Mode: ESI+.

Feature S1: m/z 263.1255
107.0855	1
109.0648	1	C7H9O+
111.0441	1
119.0856	1	C9H11+
121.1012	1	C9H13+
123.0417	2	C5H8NaO2+
123.0804	2	C8H11O+
125.0210	27	C4H6NaO3+
133.1012	1
145.1010	1
147.0806	1
157.1012	1
159.1168	1	C12H15+
161.0939	19	C9H14NaO+
175.1120	1
185.1322	1
187.1118	1
189.0910	1
189.1275	1
203.1066	2	C13H15O2+ loss of H5NaO2
203.1432	2
205.0840	2	C10H14NaO3+ loss of C3H6O
205.1221	1
217.1227	1
217.1587	1
245.1173	2
245.1538	2
263.1256	100	precursor
Annotation: Ion C13H20NaO4+, likely [M+Na]+ of C13H20O4; structure open. It comes off at 8.2 min.

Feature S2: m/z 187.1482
81.0701	1	C6H9+
91.0543	1
95.0855	1	C7H11+ loss of C7H8
105.0699	1	C8H9+ loss of C6H10
109.0648	1
109.1013	1	C8H13+ loss of C6H6
117.0698	1	C9H9+ loss of C5H10
119.0857	1	C9H11+ loss of C5H8
123.0805	1
123.1170	1	C9H15+ loss of C5H4
127.0755	1
127.1116	1
131.0856	2	C10H11+ loss of C4H8
133.1012	2	C10H13+ loss of C4H6
142.0777	1
143.0855	1	C11H11+ loss of C3H8
145.1012	16	C11H13+ loss of C3H6
157.1013	4	C12H13+ loss of C2H6
158.1091	2
159.0808	1
159.1169	7	C12H15+ loss of C2H4
172.1247	17	C13H16+•
187.1482	100	precursor
Annotation: Composition C14H19+; not identified further. It comes off at 8.3 min.

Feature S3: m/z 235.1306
93.0700	4	C7H9+
95.0856	5	C7H11+
105.0699	5	C8H9+
107.0856	6	C8H11+
109.0649	4	C7H9O+
109.1013	4	C8H13+
119.0856	9	C9H11+
121.1013	6	C9H13+
123.0804	7	C8H11O+
133.1013	9	C10H13+
147.0805	4	C10H11O+ loss of C2H9NaO2
147.1169	9	C11H15+ loss of CH5NaO3
157.1013	6	C12H13+ loss of H7NaO3
159.1169	4	C12H15+ loss of H5NaO3
161.0962	6	C11H13O+ loss of CH7NaO2
161.1325	4	C12H17+ loss of H3NaO3
171.1168	4
175.1118	23	C12H15O+ loss of H5NaO2
175.1480	6
177.0912	4
177.1275	6
189.1276	8
189.1638	5
193.1222	7	C12H17O2+ loss of H3NaO
203.1062	4
217.1227	7
217.1583	6
235.1312	100	precursor
Annotation: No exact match. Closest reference: 5-Dodecanolide, CCCCCCCC1CCCC(=O)O1 ([M+Na]+ 221.1512), shifted by +13.9793 (+O -H2). 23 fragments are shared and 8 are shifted. That gives C12H20O3 ([M+Na]+). The link is tentative. It comes off at 8.6 min.

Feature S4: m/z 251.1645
83.0857	36	C6H11+
93.0700	29	C7H9+
95.0856	47	C7H11+
107.0856	54	C8H11+
109.0649	32	C7H9O+
109.1013	75	C8H13+
111.0805	31	C7H11O+
119.0856	47	C9H11+
121.1013	57	C9H13+
123.0805	50	C8H11O+
133.1013	44	C10H13+
135.1168	38	C10H15+
137.0962	40	C9H13O+
145.1013	45	C11H13+
147.1170	29	C11H15+
149.0962	38	C10H13O+
159.1169	31	C12H15+ loss of C3H8O3
163.1118	37	C11H15O+ loss of C4H8O2
173.0963	36	C12H13O+ loss of C3H10O2
173.1326	42	C13H17+ loss of C2H6O3
187.1482	32
191.1067	59	C12H15O2+ loss of C3H8O
191.1431	52	C13H19O+ loss of C2H4O2
193.1225	54
195.0631	36
233.1172	29
233.1539	68	C15H21O2+ loss of H2O
251.1643	100	precursor
Annotation: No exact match. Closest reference: 5-hydroxyculmorin, CC1(C)C(O)CCC2(C)C3C(O)CC2(C)C(O)C31 ([M+H-H2O]+ 237.1849), shifted by +13.9793 (+O -H2). 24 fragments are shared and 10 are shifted. That gives C15H23O3+. The scaffold is a hypothesis. It comes off at 8.6 min.

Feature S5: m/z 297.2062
81.0701	6	C6H9+
83.0858	12	C6H11+
93.0701	7	C7H9+
95.0856	8	C7H11+
107.0857	16	C8H11+
109.0650	6	C7H9O+
109.1013	38	C8H13+
111.0806	22	C7H11O+
113.0598	28	C6H9O2+
119.0857	6	C9H11+
121.1013	18	C9H13+
123.0805	100	C8H11O+
125.0962	44	C8H13O+
137.0961	8	C9H13O+
145.1012	9	C11H13+
153.0912	10	C9H13O2+
159.1171	6	C12H15+
161.1326	11	C12H17+
163.1119	61	C11H15O+
179.1432	6	C12H19O+
181.1225	13	C11H17O2+
185.1324	6	C14H17+
203.1433	23	C14H19O+ loss of C3H10O3
221.1539	40	C14H21O2+ loss of C3H8O2
237.1848	5	C15H25O2+ loss of C2H4O2
239.1644	50	C14H23O3+ loss of C3H6O
261.1852	8	C17H25O2+ loss of 2 H2O
279.1963	14	C17H27O3+ loss of H2O
Annotation: Best ion formula, uncertain: C17H29O4+. It comes off at 9.3 min.

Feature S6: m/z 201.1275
81.0702	1
95.0856	1
99.0805	1
105.0699	1
109.1014	1
119.0856	4	C9H11+ loss of C5H6O
128.0619	1
131.0856	3
133.1012	1
141.1274	6
142.0777	2
143.0856	4	C11H11+ loss of C3H6O
144.0934	2
145.1013	3	C11H13+ loss of C3H4O
155.0857	1
157.1013	3
158.1092	3
159.0810	1
159.1170	15	C12H15+ loss of C2H2O
168.0934	1
169.1225	2
171.0804	3
173.0963	1
173.1327	2
183.1168	4	C14H15+ loss of H2O
185.0964	1
186.1041	82	C13H14O+•
201.1275	100	precursor
Annotation: Composition C14H17O+; not identified further. It comes off at 9.3 min.

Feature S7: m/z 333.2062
81.0701	13	C6H9+
91.0543	27	C7H7+
93.0699	13	C7H9+
95.0857	17	C7H11+
105.0700	16	C8H9+
107.0857	21	C8H11+
109.0648	12
109.1013	15	C8H13+
119.0856	17	C9H11+
121.1012	16	C9H13+
123.0804	15
133.1013	13	C10H13+
145.1012	17	C11H13+
157.1015	13	C12H13+
159.1170	14	C12H15+
171.1167	17	C13H15+
185.1326	13	C14H17+
213.1276	13	C15H17O+
231.1383	13
241.2721	12
269.1895	11	C19H25O+ loss of CH2O2 + H2O
273.1488	12
273.1852	12
287.2005	20	C19H27O2+ loss of CH2O2
297.1851	14	C20H25O2+ loss of 2 H2O
315.1588	17
315.1957	35	C20H27O3+ loss of H2O
333.2056	100	precursor
Annotation: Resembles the [M+H-H2O]+ spectrum of 12,15-dihydroxy-7-methyl-8-oxabicyclo[11.3.0]hexadeca-2,10-dien-9-one (CC1CCCC=CC2CC(O)CC2C(O)C=CC(=O)O1, m/z 263.1642); the precursor differs by +C4H6O. 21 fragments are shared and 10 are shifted. Ion formula C20H29O4+. The formula is firmer than the structure. It comes off at 9.4 min.

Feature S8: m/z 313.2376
81.0701	13	C6H9+
83.0857	21	C6H11+
85.0650	8
95.0856	31	C7H11+
97.0649	6	C6H9O+
97.1013	8	C7H13+
107.0856	17	C8H11+
109.1013	100	C8H13+
111.1170	10	C8H15+
115.0755	11
119.0856	6	C9H11+
121.1013	15	C9H13+
123.0806	6	C8H11O+
123.1169	33	C9H15+
125.0962	14	C8H13O+
127.1119	12
135.1169	16	C10H15+
137.1326	13	C10H17+
143.1068	16
149.1327	20	C11H17+
151.1483	19	C11H19+
171.1018	9
191.1795	12	C14H23+
207.2109	5	C15H27+
231.2112	22	C17H27+ loss of CH6O4
249.2215	9	C17H29O+ loss of CH2O2 + H2O
267.2326	6
295.2276	9	C18H31O3+ loss of H2O
Annotation: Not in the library, but it fragments like Nephrosteranic acid (CCCCCCCCCCCC1OC(=O)C(C)C1C(=O)O) offset by +14.0157 = +CH2. 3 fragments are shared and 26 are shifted. So [M+H]+ of C18H32O4. The link is tentative. It comes off at 9.6 min.

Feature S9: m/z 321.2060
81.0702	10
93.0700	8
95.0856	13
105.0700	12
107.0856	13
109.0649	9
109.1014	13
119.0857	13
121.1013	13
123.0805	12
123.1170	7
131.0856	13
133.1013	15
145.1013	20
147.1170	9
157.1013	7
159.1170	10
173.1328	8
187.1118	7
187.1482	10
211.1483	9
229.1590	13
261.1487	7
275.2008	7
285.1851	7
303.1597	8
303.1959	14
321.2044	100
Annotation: No confident match or formula. It comes off at 9.7 min.

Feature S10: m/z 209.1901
79.0544	8	C6H7+
81.0701	29	C6H9+
83.0857	55	C6H11+
85.0649	14	C5H9O+
93.0700	23	C7H9+
95.0856	100	C7H11+
97.1013	17	C7H13+
99.0805	7	C6H11O+
107.0856	46	C8H11+
109.1013	65	C8H13+
111.0805	14	C7H11O+ loss of C7H14
111.1168	9	C8H15+ loss of C6H10O
113.0961	21	C7H13O+ loss of C7H12
121.1012	68	C9H13+ loss of C5H12O
123.1168	46	C9H15+ loss of C5H10O
125.0962	9	C8H13O+ loss of C6H12
127.1118	7	C8H15O+ loss of C6H10
135.1168	72	C10H15+ loss of C4H10O
137.1326	9	C10H17+ loss of C4H8O
139.1117	14	C9H15O+ loss of C5H10
149.0963	9
149.1326	29	C11H17+ loss of C3H8O
151.1482	58	C11H19+ loss of C3H6O
153.1274	7	C10H17O+ loss of C4H8
163.1482	9	C12H19+ loss of C2H6O
191.1435	9
191.1794	83	C14H23+ loss of H2O
209.1899	47	precursor
Annotation: C14H26O2, seen as [M+H-H2O]+: FA 14:1. Class: fatty acid. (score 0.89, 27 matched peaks). It comes off at 9.7 min.

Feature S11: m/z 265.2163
81.0701	35	C6H9+
83.0857	24	C6H11+
85.0650	21	C5H9O+
93.0700	17	C7H9+
95.0856	94	C7H11+
97.0649	53	C6H9O+
107.0856	39	C8H11+
109.1013	100	C8H13+
111.1169	42	C8H15+
119.0857	39	C9H11+
121.1012	36	C9H13+
123.0805	76	C8H11O+
123.1168	34	C9H15+
125.0962	27	C8H13O+
133.1012	28	C10H13+
135.1169	17	C10H15+
145.1012	24	C11H13+
149.1327	38	C11H17+
151.1483	87	C11H19+
159.1170	30
173.1329	17
187.1481	22	C14H19+ loss of C3H10O2
189.1640	28	C14H21+ loss of C3H8O2
205.1225	23
219.1748	17	C15H23O+ loss of C2H6O
233.1174	17
247.1697	29
265.2166	84	precursor
Annotation: Composition C17H29O2+; not identified further. It comes off at 9.7 min.

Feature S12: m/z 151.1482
77.9989	4
79.0545	2
81.0701	26	C6H9+ loss of C5H10
83.0857	3
87.0042	36
91.0542	2
93.0700	5	C7H9+ loss of C4H10
95.0492	2
95.0856	100	C7H11+ loss of C4H8
96.0093	3
99.0138	5
105.0699	4
107.0857	4
109.0648	5
109.1013	89	C8H13+ loss of C3H6
110.0201	11
113.9637	17
123.0804	5
123.1168	9	C9H15+ loss of C2H4
131.9743	10
133.0650	2
133.1008	2
151.1482	41	precursor
Annotation: Composition C11H19+; not identified further. It comes off at 9.7 min.

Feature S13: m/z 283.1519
81.0702	9	C6H9+
83.0857	6	C6H11+
89.0599	27	C4H9O2+
93.0701	6	C7H9+
95.0856	16	C7H11+
107.0857	11	C8H11+
109.1013	19	C8H13+
111.0806	6	C7H11O+
119.0857	8	C9H11+
121.1013	20	C9H13+
123.0806	14	C8H11O+
123.1168	9	C9H15+
125.0963	31	C8H13O+
133.0861	12	C6H13O3+
133.1012	6	C10H13+
135.1170	11	C10H15+
137.0962	7	C9H13O+
139.1120	6	C9H15O+
147.1171	5	C11H15+
149.1328	11	C11H17+
159.1169	6	C12H15+
173.1328	6
187.1481	6
189.1641	7
195.1010	7	C11H15O3+ loss of C2H9NaO2
265.1804	6
265.2157	17
283.1507	100	precursor
Annotation: Composition C13H24NaO5+; not identified further. Another ion of the same compound would help confirm this. It comes off at 10.0 min.

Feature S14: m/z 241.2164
81.0701	22	C6H9+
83.0857	38	C6H11+
85.0649	8	C5H9O+
93.0699	12	C7H9+
95.0856	61	C7H11+
97.1013	16	C7H13+
99.0805	15	C6H11O+
107.0856	27	C8H11+
109.1012	100	C8H13+
111.1168	15	C8H15+
113.0961	5	C7H13O+
121.1012	40	C9H13+
123.1168	48	C9H15+
125.0961	6	C8H13O+
127.1117	8	C8H15O+
135.1168	36
137.1325	19	C10H17+
139.1118	9	C9H15O+
149.1326	48
151.1482	31	C11H19+ loss of C4H10O2
153.1274	5	C10H17O+ loss of C5H12O
163.1482	24	C12H19+ loss of C3H10O2
165.1639	27	C12H21+ loss of C3H8O2
181.1587	5	C12H21O+ loss of C3H8O
200.2009	45
205.1952	60	C15H25+ loss of 2 H2O
223.2057	7	C15H27O+ loss of H2O
241.2162	20	precursor
Annotation: Ion C15H29O2+, likely [M+H]+ of C15H28O2; structure open. It comes off at 10.2 min.

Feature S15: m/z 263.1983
81.0702	5	C6H9+
93.0699	4	C7H9+
95.0856	7	C7H11+
105.0699	4	C8H9+
107.0856	8	C8H11+
109.0649	4	C7H9O+
109.1013	7	C8H13+
119.0857	8	C9H11+
121.1013	10	C9H13+
123.0805	27	C8H11O+
123.1168	5	C9H15+
133.1013	7	C10H13+
145.1014	6
147.1169	7
157.1015	4
161.0965	3
161.1327	4	C12H17+
171.1171	4
175.1118	4
185.1326	4
187.1482	9
189.1277	4
189.1642	4	C14H21+ loss of CH7NaO2
203.1432	5
205.1587	9
245.1539	5
245.1908	4
263.1985	100	precursor
Annotation: Composition C15H28NaO2+; not identified further. Another ion of the same compound would help confirm this. It comes off at 10.2 min.

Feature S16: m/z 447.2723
81.0702	2	C6H9+
83.0856	1	C6H11+
93.0701	2	C7H9+
95.0492	1	C6H7O+
95.0856	3	C7H11+
105.0698	1	C8H9+
107.0856	2	C8H11+
109.0648	2	C7H9O+
109.1013	3	C8H13+
119.0857	1	C9H11+
121.1013	2	C9H13+
123.0805	2	C8H11O+
123.1170	1	C9H15+
133.1013	2	C10H13+
135.0808	1	C9H11O+
145.1012	1	C11H13+
151.0749	1	C9H11O2+
159.1169	2	C12H15+
225.0429	1
233.1516	2	C13H22NaO2+
236.1498	1
303.1580	3
321.1674	10	C16H26NaO5+
341.2454	2	C21H34NaO2+
343.1892	1	C19H28NaO4+
359.2582	2	C23H35O3+ loss of CH5NaO3
429.2606	8	C24H38NaO5+ loss of H2O
447.2719	100	precursor
Annotation: Ion C24H40NaO6+, likely [M+Na]+ of C24H40O6; structure open. It comes off at 10.2 min.

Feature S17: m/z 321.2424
81.0701	17	C6H9+
83.0857	16	C6H11+
93.0699	12	C7H9+
95.0856	26	C7H11+
107.0855	23	C8H11+
109.0650	13	C7H9O+
109.1013	43	C8H13+
119.0856	19	C9H11+
121.1012	34	C9H13+
123.0805	57	C8H11O+
123.1168	21	C9H15+
125.0962	13	C8H13O+
127.1120	15	C8H15O+
133.1014	15	C10H13+
135.1167	15	C10H15+
137.0962	15	C9H13O+
145.1013	12	C11H13+
147.1169	18	C11H15+
149.1327	18	C11H17+
151.1485	11	C11H19+
153.0911	14	C9H13O2+
159.1170	14	C12H15+
163.1115	13	C11H15O+
167.1431	12	C11H19O+
187.1481	16	C14H19+
263.2008	39	C17H27O2+ loss of C3H6O
303.2322	29	C20H31O2+ loss of H2O
321.2410	100	precursor
Annotation: Composition C20H33O3+; not identified further. It comes off at 10.4 min.

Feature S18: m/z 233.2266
81.0700	26	C6H9+
83.0858	27	C6H11+
93.0700	15	C7H9+
95.0856	39	C7H11+
97.1013	15	C7H13+
105.0700	10	C8H9+
107.0856	45	C8H11+
109.0284	9
109.1013	81	C8H13+
111.1168	9	C8H15+
119.0857	12	C9H11+
121.1013	60	C9H13+
123.1169	44	C9H15+
131.0857	9
135.1169	37	C10H15+ loss of C7H14
137.1326	49	C10H17+ loss of C7H12
145.1013	13
149.0963	9
149.1327	39	C11H17+ loss of C6H12
159.1168	14
163.1483	57	C12H19+ loss of C5H10
173.1326	34
177.0911	20
177.1639	94	C13H21+ loss of C4H8
191.1796	13	C14H23+ loss of C3H6
215.1438	9
215.1797	8
233.2265	100	precursor
Annotation: Composition C17H29+; not identified further. It comes off at 10.5 min.

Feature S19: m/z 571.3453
81.0702	5	C6H9+
83.0858	2
89.0598	8	C4H9O2+
91.0545	3	C7H7+
93.0699	3	C7H9+
95.0493	2
95.0856	5	C7H11+
97.0649	2
97.1012	2
105.0700	3	C8H9+
107.0856	3	C8H11+
109.0649	4	C7H9O+
109.1012	5	C8H13+
119.0854	4	C9H11+
121.0651	2
121.1015	3	C9H13+
123.0806	2
131.0858	2
133.0859	6	C6H13O3+
133.1017	3
135.0805	2
145.1015	3	C11H13+
147.1170	3
149.0970	3
159.1173	2
227.2008	66	C14H27O2+
228.2043	61
571.3492	100	precursor
Annotation: Ion C28H52NaO10+, likely [M+Na]+ of C28H52O10; structure open. Another ion of the same compound would help confirm this. It comes off at 10.6 min.

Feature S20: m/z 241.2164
81.0701	21	C6H9+
83.0858	70	C6H11+
85.1014	34	C6H13+
93.0700	15	C7H9+
95.0856	44	C7H11+
97.0650	17	C6H9O+
97.1013	100	C7H13+
107.0857	30	C8H11+
109.1013	42	C8H13+
111.0806	39	C7H11O+
111.1169	54	C8H15+
115.0756	12	C6H11O2+
121.1013	40	C9H13+
123.0805	10
123.1169	22	C9H15+
125.0963	30	C8H13O+
125.1327	10	C9H17+
129.0911	20	C7H13O2+
135.1169	35
139.1119	39	C9H15O+
143.1069	16	C8H15O2+ loss of C7H14
149.1327	40
153.1276	37	C10H17O+ loss of C5H12O
157.1223	11
163.1481	13	C12H19+ loss of C3H10O2
167.1432	25	C11H19O+ loss of C4H10O
205.1954	61	C15H25+ loss of 2 H2O
223.2060	45	C15H27O+ loss of H2O
Annotation: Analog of Lactobacillic acid (CCCCCCC1CC1CCCCCCCCCC(=O)O); mass difference -56.0626, -C4H8. 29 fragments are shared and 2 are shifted. So [M+H]+ of C15H28O2. Treat the relationship as a lead only. It comes off at 10.8 min.

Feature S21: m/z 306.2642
75.0443	3
81.0702	1
83.0859	1
85.1015	6	C6H13+
89.0599	4
91.0391	2
95.0857	2
97.1015	1
103.0391	43	C4H7O3+
107.0704	7	C4H11O3+
117.0548	100	C5H9O3+
135.0653	48	C5H11O4+
289.2378	10	C16H33O4+ loss of NH3
Annotation: Ion C16H36NO4+, likely [M+NH4]+ of C16H32O4; structure open. It comes off at 11.1 min.

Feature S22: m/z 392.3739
81.0695	1
83.0859	3
85.1014	19	C6H13+
89.0599	100
97.0651	2
97.1015	3
99.1168	2
107.0703	7	C4H11O3+
109.0649	2
111.1170	2
113.1325	2
123.0084	1
133.0860	30
149.0236	45
150.0270	26
151.0967	64	C6H15O4+
167.0342	4
168.0388	2
375.3475	20	C22H47O4+ loss of NH3
Annotation: Ion C22H50NO4+, likely [M+NH4]+ of C22H46O4; structure open. It comes off at 11.9 min.
Structure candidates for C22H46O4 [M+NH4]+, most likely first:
- 2-[2-(2-hexadecoxyethoxy)ethoxy]ethanol, CCCCCCCCCCCCCCCCOCCOCCOCCO, p=52%
- 2-[2-[2-(2-hexyldecoxy)ethoxy]ethoxy]ethanol, CCCCCCCCC(CCCCCC)COCCOCCOCCO, p=4%
- CC(C)CCCCCCCCCCCCCOCCOCCOCCO (in silico), p=3%
- none of these, p=41%

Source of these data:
Source given for the study: environmental samples
Acquired on: Q Exactive
Preparation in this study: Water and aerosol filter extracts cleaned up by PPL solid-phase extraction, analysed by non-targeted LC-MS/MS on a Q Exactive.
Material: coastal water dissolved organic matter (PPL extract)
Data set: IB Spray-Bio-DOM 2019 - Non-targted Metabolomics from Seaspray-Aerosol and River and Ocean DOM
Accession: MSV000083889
